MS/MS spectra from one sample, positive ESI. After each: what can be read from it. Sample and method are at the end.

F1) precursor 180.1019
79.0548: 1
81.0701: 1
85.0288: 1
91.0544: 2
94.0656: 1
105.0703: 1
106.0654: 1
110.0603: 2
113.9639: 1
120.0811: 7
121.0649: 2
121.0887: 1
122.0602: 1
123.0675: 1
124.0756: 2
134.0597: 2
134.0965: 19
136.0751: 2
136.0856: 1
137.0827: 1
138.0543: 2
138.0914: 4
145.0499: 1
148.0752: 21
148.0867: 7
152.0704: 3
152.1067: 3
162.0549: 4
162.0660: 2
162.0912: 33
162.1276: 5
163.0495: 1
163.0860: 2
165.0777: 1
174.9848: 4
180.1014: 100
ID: Fragment formulas: 162.0912 C10H12NO+, 148.0752 C9H10NO+, 134.0965 C9H12N+. C10H14NO2+; most likely C10H13NO2 as [M+H]+. No structure assigned. tR 2.1 min.

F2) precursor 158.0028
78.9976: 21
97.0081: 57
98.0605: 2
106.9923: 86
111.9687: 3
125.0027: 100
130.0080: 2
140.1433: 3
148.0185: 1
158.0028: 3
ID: Unassigned. tR 2.1 min.

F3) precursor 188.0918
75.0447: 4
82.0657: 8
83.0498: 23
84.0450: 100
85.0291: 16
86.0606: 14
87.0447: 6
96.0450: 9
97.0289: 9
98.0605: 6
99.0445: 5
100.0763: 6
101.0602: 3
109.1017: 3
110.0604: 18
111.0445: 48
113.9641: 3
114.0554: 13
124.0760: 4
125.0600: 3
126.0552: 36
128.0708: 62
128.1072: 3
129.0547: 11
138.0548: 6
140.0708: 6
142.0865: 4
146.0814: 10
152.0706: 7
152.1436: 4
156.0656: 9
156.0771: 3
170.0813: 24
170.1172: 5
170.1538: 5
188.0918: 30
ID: Main product ions: 128.0708 C6H10NO2+, 126.0552 C6H8NO2+, 111.0445 C6H7O2+, 84.0450 C4H6NO+. The ion is C8H14NO4+. Class: Organooxygen compounds. tR 2.1 min.

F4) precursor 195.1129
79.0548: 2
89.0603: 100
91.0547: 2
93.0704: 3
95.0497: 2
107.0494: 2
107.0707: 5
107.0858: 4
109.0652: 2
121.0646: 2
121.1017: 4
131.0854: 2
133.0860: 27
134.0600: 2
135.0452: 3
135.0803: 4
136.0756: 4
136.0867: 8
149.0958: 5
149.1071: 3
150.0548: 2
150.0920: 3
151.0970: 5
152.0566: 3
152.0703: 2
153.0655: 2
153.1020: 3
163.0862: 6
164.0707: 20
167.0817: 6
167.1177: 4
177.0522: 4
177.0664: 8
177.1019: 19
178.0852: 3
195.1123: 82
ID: Assigned ions: 177.1019 C10H13N2O+, 164.0707 C9H10NO2+. The ion is C10H15N2O2+. tR 2.2 min.

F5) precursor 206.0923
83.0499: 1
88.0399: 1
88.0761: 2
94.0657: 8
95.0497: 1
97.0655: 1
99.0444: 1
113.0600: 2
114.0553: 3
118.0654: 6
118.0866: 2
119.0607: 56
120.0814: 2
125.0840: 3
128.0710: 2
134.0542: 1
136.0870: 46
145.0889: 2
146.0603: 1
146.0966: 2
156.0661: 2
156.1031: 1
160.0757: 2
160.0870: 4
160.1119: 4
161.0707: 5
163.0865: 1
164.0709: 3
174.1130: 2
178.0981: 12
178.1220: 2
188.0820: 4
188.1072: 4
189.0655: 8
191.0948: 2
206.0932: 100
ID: Fragments: 136.0870 C7H10N3+, 119.0607 C7H7N2+. The ion is C10H12N3O2+. tR 2.1 min.

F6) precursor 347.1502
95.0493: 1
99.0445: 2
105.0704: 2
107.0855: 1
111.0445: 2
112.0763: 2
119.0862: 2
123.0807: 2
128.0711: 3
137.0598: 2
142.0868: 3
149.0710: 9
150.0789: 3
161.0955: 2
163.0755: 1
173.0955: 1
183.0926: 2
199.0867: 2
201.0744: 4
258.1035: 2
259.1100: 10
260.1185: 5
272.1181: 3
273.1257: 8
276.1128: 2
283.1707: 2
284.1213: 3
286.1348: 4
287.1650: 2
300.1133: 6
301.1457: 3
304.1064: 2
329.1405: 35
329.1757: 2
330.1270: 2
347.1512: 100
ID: Fragments: 329.1405 C20H17N4O+, 149.0710 C8H9N2O+. Best formula C20H18N4O2 as [M+H]+; not identified further. tR 2.2 min.

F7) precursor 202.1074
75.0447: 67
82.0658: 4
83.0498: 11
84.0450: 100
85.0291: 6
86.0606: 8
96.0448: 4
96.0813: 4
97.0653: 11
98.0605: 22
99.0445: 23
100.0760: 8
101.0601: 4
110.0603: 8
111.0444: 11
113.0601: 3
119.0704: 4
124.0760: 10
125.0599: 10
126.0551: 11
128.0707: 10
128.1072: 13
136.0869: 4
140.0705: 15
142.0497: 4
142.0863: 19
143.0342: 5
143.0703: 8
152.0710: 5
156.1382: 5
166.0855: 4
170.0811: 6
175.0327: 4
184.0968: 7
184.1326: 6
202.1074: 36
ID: Fragments: 99.0445 C5H7O2+, 98.0605 C5H8NO+, 84.0450 C4H6NO+, 75.0447 C3H7O2+. The ion is C9H16NO4+. tR 2.2 min.

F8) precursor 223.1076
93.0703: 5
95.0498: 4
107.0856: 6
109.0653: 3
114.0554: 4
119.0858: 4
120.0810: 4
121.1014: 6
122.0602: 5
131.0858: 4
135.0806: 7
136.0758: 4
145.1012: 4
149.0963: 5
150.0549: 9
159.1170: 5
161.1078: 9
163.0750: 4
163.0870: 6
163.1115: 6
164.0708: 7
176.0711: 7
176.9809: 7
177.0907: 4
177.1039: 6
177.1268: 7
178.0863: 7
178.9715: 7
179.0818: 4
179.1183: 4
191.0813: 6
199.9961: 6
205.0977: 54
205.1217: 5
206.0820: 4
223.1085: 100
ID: Peaks explained: 205.0977 C11H13N2O2+, 178.0863 C10H12NO2+, 176.0711 C10H10NO2+, 164.0708 C9H10NO2+, 163.0870 C9H11N2O+, 150.0549 C8H8NO2+. C11H15N2O3+; most likely C11H14N2O3 as [M+H]+. No structure assigned. tR 2.1 min.

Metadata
Source given for the study: environmental samples
Mass spectrometer: Q Exactive
Preparation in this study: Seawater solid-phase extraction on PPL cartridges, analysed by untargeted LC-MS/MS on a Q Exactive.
Extract: PPL solid-phase extraction
Material: coastal sea water DOM
Title: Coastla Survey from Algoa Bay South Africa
